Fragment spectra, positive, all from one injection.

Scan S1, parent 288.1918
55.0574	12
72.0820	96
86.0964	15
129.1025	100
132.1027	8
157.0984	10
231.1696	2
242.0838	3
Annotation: C13H26N3O4+; most likely C13H25N3O4 as [M+H]+. No structure assigned. (p = 0.97). Elutes at 377 s.
Peak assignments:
72.0820 C4H10N+
86.0964 C5H12N+
129.1025 C6H13N2O+
132.1027 C6H14NO2+
157.0984 C7H13N2O2+
Candidates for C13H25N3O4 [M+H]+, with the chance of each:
Gly-Val-Leu, CC(C)CC(NC(=O)C(NC(=O)CN)C(C)C)C(=O)O 0.32
Gly-Val-Ile, CCC(C)C(NC(=O)C(NC(=O)CN)C(C)C)C(=O)O 0.07
none of these 0.61

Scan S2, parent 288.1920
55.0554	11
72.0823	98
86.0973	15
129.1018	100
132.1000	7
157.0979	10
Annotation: C13H26N3O4+; most likely C13H25N3O4 as [M+H]+. No structure assigned. Class: Carboxylic acids and derivatives. (p = 0.97). Elutes at 383 s.
Peak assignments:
55.0554 C4H7+
86.0973 C5H12N+
129.1018 C6H13N2O+
157.0979 C7H13N2O2+
Candidates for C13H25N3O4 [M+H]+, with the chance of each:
Gly-Val-Leu, CC(C)CC(NC(=O)C(NC(=O)CN)C(C)C)C(=O)O 0.32
Gly-Val-Ile, CCC(C)C(NC(=O)C(NC(=O)CN)C(C)C)C(=O)O 0.07
none of these 0.61

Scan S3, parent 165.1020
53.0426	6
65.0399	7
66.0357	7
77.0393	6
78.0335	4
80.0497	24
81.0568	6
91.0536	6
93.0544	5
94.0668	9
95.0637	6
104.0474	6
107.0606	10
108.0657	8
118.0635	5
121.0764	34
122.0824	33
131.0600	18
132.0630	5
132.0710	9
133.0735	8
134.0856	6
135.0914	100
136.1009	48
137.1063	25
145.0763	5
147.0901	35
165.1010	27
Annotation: Ion formula C9H13N2O+; adduct and structure open. May be an in-source fragment. (p = 0.96). Elutes at 387 s.
Peak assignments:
77.0393 C6H5+ (C3H8N2O lost)
78.0335 C5H4N+ (C4H9NO lost)
80.0497 C5H6N+ (C4H7NO lost)
91.0536 C7H7+ (C2H6N2O lost)
107.0606 C6H7N2+ (C3H6O lost)
121.0764 C7H9N2+ (C2H4O lost)
131.0600 C8H7N2+ (CH6O lost)
135.0914 C8H11N2+ (CH2O lost)
165.1010 precursor

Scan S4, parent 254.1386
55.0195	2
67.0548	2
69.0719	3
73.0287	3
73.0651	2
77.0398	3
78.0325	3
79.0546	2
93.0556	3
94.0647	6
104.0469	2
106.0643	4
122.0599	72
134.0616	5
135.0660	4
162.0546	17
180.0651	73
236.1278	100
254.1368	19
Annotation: C13H20NO4+; most likely C13H19NO4 as [M+H]+. No structure assigned. (p = 0.96). Elutes at 395 s.
Peak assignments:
94.0647 C6H8N+
122.0599 C7H8NO+
135.0660 C5H11O4+
180.0651 C9H10NO3+ (C4H10O lost)
236.1278 C13H18NO3+ (H2O lost)
254.1368 precursor

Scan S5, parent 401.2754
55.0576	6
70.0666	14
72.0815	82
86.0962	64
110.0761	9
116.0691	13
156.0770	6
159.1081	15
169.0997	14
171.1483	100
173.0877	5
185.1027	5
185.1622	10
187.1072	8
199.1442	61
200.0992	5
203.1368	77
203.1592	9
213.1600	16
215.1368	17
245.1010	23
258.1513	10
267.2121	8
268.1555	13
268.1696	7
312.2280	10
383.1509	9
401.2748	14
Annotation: C19H37N4O5+; most likely C19H36N4O5 as [M+H]+. No structure assigned. (p = 0.94). Elutes at 395 s.
Peak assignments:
72.0815 C4H10N+
86.0962 C5H12N+
156.0770 C6H10N3O2+
171.1483 C9H19N2O+
185.1027 C7H13N4O2+
187.1072 C8H15N2O3+
199.1442 C10H19N2O2+
213.1600 C11H21N2O2+
245.1010 C9H15N3O5+•
268.1555 C14H22NO4+
268.1696 C18H22NO+
312.2280 C16H30N3O3+ (C3H7NO2 lost)
401.2748 precursor
Candidates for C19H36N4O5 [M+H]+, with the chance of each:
CCC(C)C(NC(=O)C(NC(=O)C(N)C(C)C)C(C)C)C(=O)NC(C)C(=O)O 0.13
CCC(C)C(NC(=O)C(C)NC(=O)C(NC(=O)C(N)C(C)C)C(C)C)C(=O)O (in silico) 0.06
CC(C)CC(NC(=O)C(C)NC(=O)C(NC(=O)C(N)C(C)C)C(C)C)C(=O)O (in silico) 0.05
none of these 0.76

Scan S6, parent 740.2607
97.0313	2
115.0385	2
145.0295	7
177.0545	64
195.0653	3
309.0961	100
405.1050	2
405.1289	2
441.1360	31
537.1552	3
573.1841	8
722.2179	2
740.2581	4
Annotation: Ion formula C30H46NO20+; adduct and structure open. Class: Cinnamic acids and derivatives. (p = 0.99). Elutes at 396 s.
Peak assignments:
145.0295 C9H5O2+
177.0545 C10H9O3+
309.0961 C15H17O7+
740.2581 precursor

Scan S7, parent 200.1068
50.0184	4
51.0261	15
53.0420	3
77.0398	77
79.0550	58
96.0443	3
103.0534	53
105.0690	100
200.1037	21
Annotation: Ion formula C13H14NO+; adduct and structure open. (p = 0.99). Elutes at 398 s.
Peak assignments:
77.0398 C6H5+
79.0550 C6H7+
103.0534 C8H7+ (C5H7NO lost)
105.0690 C8H9+ (C5H5NO lost)

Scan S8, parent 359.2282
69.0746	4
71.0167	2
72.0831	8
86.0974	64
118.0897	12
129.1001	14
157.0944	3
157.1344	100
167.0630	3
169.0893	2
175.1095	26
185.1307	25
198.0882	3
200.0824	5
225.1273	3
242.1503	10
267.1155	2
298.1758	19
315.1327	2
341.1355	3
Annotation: C16H31N4O5+; most likely C16H30N4O5 as [M+H]+. No structure assigned. Class: Polypeptides. (p = 0.98). Elutes at 398 s.
Peak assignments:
86.0974 C5H12N+
157.1344 C8H17N2O+
175.1095 C10H13N3+•
242.1503 C11H20N3O3+
298.1758 C14H24N3O4+ (C2H7NO lost)
Candidates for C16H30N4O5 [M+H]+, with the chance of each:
CCC(C)C(NC(=O)C(C)N)C(=O)NCC(=O)NC(C(=O)O)C(C)C (in silico) 0.14
CC(C)CC(N)C(=O)NC(C)C(=O)NCC(=O)NC(C(=O)O)C(C)C 0.05
none of these 0.81

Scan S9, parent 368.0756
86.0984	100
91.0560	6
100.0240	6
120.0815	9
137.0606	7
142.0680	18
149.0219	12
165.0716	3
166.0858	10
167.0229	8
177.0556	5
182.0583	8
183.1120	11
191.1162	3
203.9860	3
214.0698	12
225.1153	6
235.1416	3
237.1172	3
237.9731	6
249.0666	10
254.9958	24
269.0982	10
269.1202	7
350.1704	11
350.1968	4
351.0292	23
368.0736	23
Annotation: No annotation. Elutes at 398 s.

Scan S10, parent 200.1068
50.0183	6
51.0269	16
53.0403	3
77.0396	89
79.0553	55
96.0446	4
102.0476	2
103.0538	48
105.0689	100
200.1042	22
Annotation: Ion formula C13H14NO+; adduct and structure open. (p = 0.99). Elutes at 399 s.
Peak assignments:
77.0396 C6H5+
79.0553 C6H7+
96.0446 C5H6NO+
103.0538 C8H7+ (C5H7NO lost)
105.0689 C8H9+ (C5H5NO lost)

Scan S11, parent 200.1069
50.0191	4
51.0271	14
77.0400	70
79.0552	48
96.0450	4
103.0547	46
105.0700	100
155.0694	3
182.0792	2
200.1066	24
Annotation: Ion formula C13H14NO+; adduct and structure open. (p = 0.99). Elutes at 400 s.
Peak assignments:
79.0552 C6H7+
96.0450 C5H6NO+
103.0547 C8H7+ (C5H7NO lost)
105.0700 C8H9+ (C5H5NO lost)
200.1066 precursor

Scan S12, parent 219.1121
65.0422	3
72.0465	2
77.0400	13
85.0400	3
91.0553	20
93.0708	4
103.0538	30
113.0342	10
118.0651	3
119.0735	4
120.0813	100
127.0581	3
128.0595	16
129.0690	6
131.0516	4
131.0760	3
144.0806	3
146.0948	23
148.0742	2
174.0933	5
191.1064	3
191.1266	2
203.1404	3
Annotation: C12H15N2O2+; most likely C12H14N2O2 as [M+H]+. No structure assigned. Class: Carboxylic acids and derivatives. (p = 0.96). Elutes at 401 s.
Peak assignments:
91.0553 C7H7+
93.0708 C7H9+
103.0538 C8H7+
113.0342 C4H5N2O2+
120.0813 C8H10N+ (C4H5NO2 lost)
129.0690 C10H9+ (C2H6N2O2 lost)
Candidates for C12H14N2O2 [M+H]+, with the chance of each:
Cyclo(L-Phe-Ala), CC1NC(=O)C(Cc2ccccc2)NC1=O 0.35
none of these 0.65

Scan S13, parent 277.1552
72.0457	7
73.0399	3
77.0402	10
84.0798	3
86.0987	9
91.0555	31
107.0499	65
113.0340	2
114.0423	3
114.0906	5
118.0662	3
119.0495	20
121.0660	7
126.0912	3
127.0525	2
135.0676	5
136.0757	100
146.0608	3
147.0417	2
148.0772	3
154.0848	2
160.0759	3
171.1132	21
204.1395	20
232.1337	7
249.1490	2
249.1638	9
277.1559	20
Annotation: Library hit: Cyclo(Tyr-Leu); C15H20N2O3; [M+H]+; CC(C)CC1NC(=O)C(Cc2ccc(O)cc2)NC1=O. Isomers are not excluded. Elutes at 406 s.
Peak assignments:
73.0399 C2H5N2O+
84.0798 C5H10N+
91.0555 C7H7+
107.0499 C7H7O+
113.0340 C4H5N2O2+
114.0906 C6H12NO+
118.0662 C8H8N+
119.0495 C8H7O+
121.0660 C8H9O+
126.0912 C7H12NO+
136.0757 C8H10NO+
171.1132 C8H15N2O2+
204.1395 C13H18NO+ (C2H3NO2 lost)
232.1337 C14H18NO2+ (CH3NO lost)
277.1559 precursor

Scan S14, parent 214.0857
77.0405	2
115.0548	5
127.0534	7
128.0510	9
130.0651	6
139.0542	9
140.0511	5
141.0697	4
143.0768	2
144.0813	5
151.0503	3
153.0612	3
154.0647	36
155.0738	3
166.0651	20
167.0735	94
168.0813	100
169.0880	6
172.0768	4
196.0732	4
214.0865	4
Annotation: Ion formula C13H12NO2+; adduct and structure open. (p = 1.00). Elutes at 407 s.
Peak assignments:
115.0548 C9H7+ (C4H5NO2 lost)
127.0534 C10H7+ (C3H5NO2 lost)
130.0651 C9H8N+ (C4H4O2 lost)
139.0542 C11H7+ (C2H5NO2 lost)
141.0697 C11H9+ (C2H3NO2 lost)
144.0813 C10H10N+ (C3H2O2 lost)
154.0647 C11H8N+ (C2H4O2 lost)
166.0651 C12H8N+ (CH4O2 lost)
167.0735 C12H9N+•
168.0813 C12H10N+ (CH2O2 lost)
172.0768 C11H10NO+ (C2H2O lost)
214.0865 precursor

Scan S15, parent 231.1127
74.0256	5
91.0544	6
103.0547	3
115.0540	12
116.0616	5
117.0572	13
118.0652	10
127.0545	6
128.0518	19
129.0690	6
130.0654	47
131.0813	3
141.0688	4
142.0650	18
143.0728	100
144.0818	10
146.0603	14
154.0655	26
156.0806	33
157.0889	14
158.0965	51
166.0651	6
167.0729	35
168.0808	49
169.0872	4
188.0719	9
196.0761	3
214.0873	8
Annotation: Neutral formula C13H14N2O2 ([M+H]+); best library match Tetrahydroharman-3-carboxylic acid, SMILES OC(=O)C1Cc2c([nH]c3ccccc23)C(C)N1. Stereochemistry is not determined. Elutes at 407 s.
Peak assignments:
91.0544 C7H7+
103.0547 C8H7+
115.0540 C9H7+
117.0572 C8H7N+•
118.0652 C8H8N+
127.0545 C10H7+
129.0690 C10H9+
130.0654 C9H8N+ indolylmethyl (quinolinium)
131.0813 C5H11N2O2+
142.0650 C10H8N+ (C3H7NO2 lost)
143.0728 C10H9N+•
144.0818 C10H10N+ (C3H5NO2 lost)
146.0603 C9H8NO+ (C4H7NO lost)
154.0655 C11H8N+ (C2H7NO2 lost)
156.0806 C11H10N+ (C2H5NO2 lost)
157.0889 C11H11N+•
158.0965 C11H12N+ (C2H3NO2 lost)
167.0729 C12H9N+•
168.0808 C12H10N+ (CH5NO2 lost)

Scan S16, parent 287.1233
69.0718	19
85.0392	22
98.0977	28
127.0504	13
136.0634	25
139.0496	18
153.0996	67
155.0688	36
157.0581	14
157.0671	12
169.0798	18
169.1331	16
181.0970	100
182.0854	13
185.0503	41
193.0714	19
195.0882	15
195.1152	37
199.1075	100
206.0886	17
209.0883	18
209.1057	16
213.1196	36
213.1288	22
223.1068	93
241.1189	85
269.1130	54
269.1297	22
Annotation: Ion formula C12H19N2O6+; adduct and structure open. (p = 0.90). Elutes at 417 s.
Peak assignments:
85.0392 C3H5N2O+
98.0977 C6H12N+
127.0504 C5H7N2O2+
136.0634 C7H8N2O+•
139.0496 C6H7N2O2+
169.1331 C9H17N2O+
181.0970 C9H13N2O2+
193.0714 C7H13O6+ (C5H6N2 lost)
195.0882 C10H13NO3+•
199.1075 C9H15N2O3+ (C3H4O3 lost)
209.1057 C11H15NO3+•
223.1068 C11H15N2O3+ (CH2O2 + H2O lost)
241.1189 C11H17N2O4+ (CH2O2 lost)
269.1130 C12H17N2O5+ (H2O lost)

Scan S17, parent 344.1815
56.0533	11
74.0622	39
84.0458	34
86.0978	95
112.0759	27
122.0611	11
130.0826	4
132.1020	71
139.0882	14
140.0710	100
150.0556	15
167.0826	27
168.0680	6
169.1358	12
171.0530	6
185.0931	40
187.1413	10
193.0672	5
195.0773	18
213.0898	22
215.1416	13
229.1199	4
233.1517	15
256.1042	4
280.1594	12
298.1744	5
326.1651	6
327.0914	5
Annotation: Ion formula C15H26N3O6+; adduct and structure open. (p = 1.00). Elutes at 423 s.
Peak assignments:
112.0759 C6H10NO+
122.0611 C7H8NO+
132.1020 C6H14NO2+
140.0710 C7H10NO2+
150.0556 C8H8NO2+
167.0826 C8H11N2O2+
185.0931 C8H13N2O3+
195.0773 C9H11N2O3+
213.0898 C12H11N3O+•
215.1416 C13H17N3+•
233.1517 C13H19N3O+•

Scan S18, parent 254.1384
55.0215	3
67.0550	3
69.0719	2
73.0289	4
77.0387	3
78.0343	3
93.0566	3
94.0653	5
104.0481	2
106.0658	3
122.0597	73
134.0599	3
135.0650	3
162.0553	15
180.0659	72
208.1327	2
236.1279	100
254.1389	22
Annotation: Ion formula C13H20NO4+; adduct and structure open. (p = 0.98). Elutes at 424 s.
Peak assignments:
73.0289 C3H5O2+
94.0653 C6H8N+
122.0597 C7H8NO+
180.0659 C9H10NO3+ (C4H10O lost)
236.1279 C13H18NO3+ (H2O lost)
254.1389 precursor

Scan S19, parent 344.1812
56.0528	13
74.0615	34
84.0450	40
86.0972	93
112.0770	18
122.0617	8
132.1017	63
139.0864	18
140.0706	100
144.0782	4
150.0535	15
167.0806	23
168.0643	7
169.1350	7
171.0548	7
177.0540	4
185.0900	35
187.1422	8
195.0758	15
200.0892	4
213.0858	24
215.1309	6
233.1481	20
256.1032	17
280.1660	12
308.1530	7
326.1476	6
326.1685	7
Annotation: Ion formula C15H26N3O6+; adduct and structure open. (p = 1.00). Elutes at 424 s.
Peak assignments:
84.0450 C4H6NO+
86.0972 C5H12N+
112.0770 C6H10NO+
132.1017 C6H14NO2+
139.0864 C7H11N2O+
140.0706 C7H10NO2+
167.0806 C8H11N2O2+
171.0548 C10H7N2O+
177.0540 C10H9O3+
195.0758 C9H11N2O3+
200.0892 C4H14N3O6+
213.0858 C9H13N2O4+
280.1660 C14H22N3O3+ (CH2O2 + H2O lost)

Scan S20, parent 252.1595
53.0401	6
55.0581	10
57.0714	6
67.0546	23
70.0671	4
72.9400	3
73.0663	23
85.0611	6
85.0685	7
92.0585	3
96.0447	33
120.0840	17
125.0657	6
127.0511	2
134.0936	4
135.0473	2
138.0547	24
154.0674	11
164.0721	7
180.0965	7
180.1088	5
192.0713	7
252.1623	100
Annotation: Not annotated. Elutes at 425 s.

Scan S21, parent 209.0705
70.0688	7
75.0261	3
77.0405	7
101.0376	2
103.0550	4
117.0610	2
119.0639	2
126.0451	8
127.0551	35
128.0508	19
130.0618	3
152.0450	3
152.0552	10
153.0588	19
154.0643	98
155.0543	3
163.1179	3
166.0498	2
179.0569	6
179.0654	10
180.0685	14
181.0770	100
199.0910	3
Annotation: Ion formula C13H9N2O+; adduct and structure open. (p = 0.99). Elutes at 426 s.
Peak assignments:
127.0551 C10H7+ (C3H2N2O lost)
128.0508 C9H6N+ (C4H3NO lost)
154.0643 C11H8N+ (C2HNO lost)
180.0685 C12H8N2+•
181.0770 C12H9N2+ (CO lost)

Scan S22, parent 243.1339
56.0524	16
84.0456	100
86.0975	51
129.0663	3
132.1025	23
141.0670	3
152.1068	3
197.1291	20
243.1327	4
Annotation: Ion formula C11H19N2O4+; adduct and structure open. Class: Carboxylic acids and derivatives. (p = 1.00). Elutes at 432 s.
Peak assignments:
84.0456 C4H6NO+
86.0975 C5H12N+
132.1025 C6H14NO2+
197.1291 C10H17N2O2+ (CH2O2 lost)
243.1327 precursor

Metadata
Source given for the study: vinegar
MS platform: Agilent 5977B,  TripleTOF5600
Material: commercial vinegar
Data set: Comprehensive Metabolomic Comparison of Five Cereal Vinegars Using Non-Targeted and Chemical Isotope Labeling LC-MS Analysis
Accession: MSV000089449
